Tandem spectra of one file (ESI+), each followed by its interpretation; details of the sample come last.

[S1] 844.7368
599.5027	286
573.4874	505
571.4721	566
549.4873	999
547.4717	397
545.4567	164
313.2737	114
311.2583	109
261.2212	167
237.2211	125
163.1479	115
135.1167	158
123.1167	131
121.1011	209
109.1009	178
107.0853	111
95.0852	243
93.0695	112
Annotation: triacylglycerol; TG 50:4; C53H94O6; [M+NH4]+. Eluted at 1606 s.
Annotated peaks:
  93.0695 C7H9+
  95.0852 C7H11+
  107.0853 C8H11+
  109.1009 C8H13+
  121.1011 C9H13+
  123.1167 C9H15+
  135.1167 C10H15+
  163.1479 C12H19+
  237.2211 C16H29O+
  261.2212 C18H29O+
  311.2583 C19H35O3+
  313.2737 C19H37O3+
  545.4567 C35H61O4+
  547.4717 C35H63O4+
  549.4873 C35H65O4+
  571.4721 C37H63O4+
  573.4874 C37H65O4+
  599.5027 C39H67O4+

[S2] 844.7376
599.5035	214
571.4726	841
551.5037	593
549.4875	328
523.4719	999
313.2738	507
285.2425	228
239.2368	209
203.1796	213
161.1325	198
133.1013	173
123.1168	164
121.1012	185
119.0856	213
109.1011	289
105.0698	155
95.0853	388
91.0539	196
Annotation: Level 3: TG 50:4 | C53H94O6 | [M+NH4]+. Eluted at 1616 s.
Annotated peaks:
  91.0539 C7H7+
  95.0853 C7H11+
  105.0698 C8H9+
  109.1011 C8H13+
  119.0856 C9H11+
  121.1012 C9H13+
  123.1168 C9H15+
  133.1013 C10H13+
  161.1325 C12H17+
  203.1796 C15H23+
  239.2368 C16H31O+
  285.2425 C17H33O3+
  313.2738 C19H37O3+
  523.4719 C33H63O4+
  549.4875 C35H65O4+
  551.5037 C35H67O4+
  571.4726 C37H63O4+
  599.5035 C39H67O4+

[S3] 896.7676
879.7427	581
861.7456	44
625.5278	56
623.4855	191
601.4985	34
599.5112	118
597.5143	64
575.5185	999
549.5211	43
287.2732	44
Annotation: Ion C57H102NO6+, likely [M+NH4]+ of C57H98O6; structure open. Class: Glycerolipids. Eluted at 1621 s.
Annotated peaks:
  287.2732 C21H35+
  575.5185 C41H67O+
  879.7427 C57H99O6+ (loss of NH3)

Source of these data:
Organism or sample type: Homo sapiens
Acquired on: LTQ Velos ETD
Clinical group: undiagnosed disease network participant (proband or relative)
Method: LC-MS/MS lipidomics, positive mode
Material: blood plasma
Study: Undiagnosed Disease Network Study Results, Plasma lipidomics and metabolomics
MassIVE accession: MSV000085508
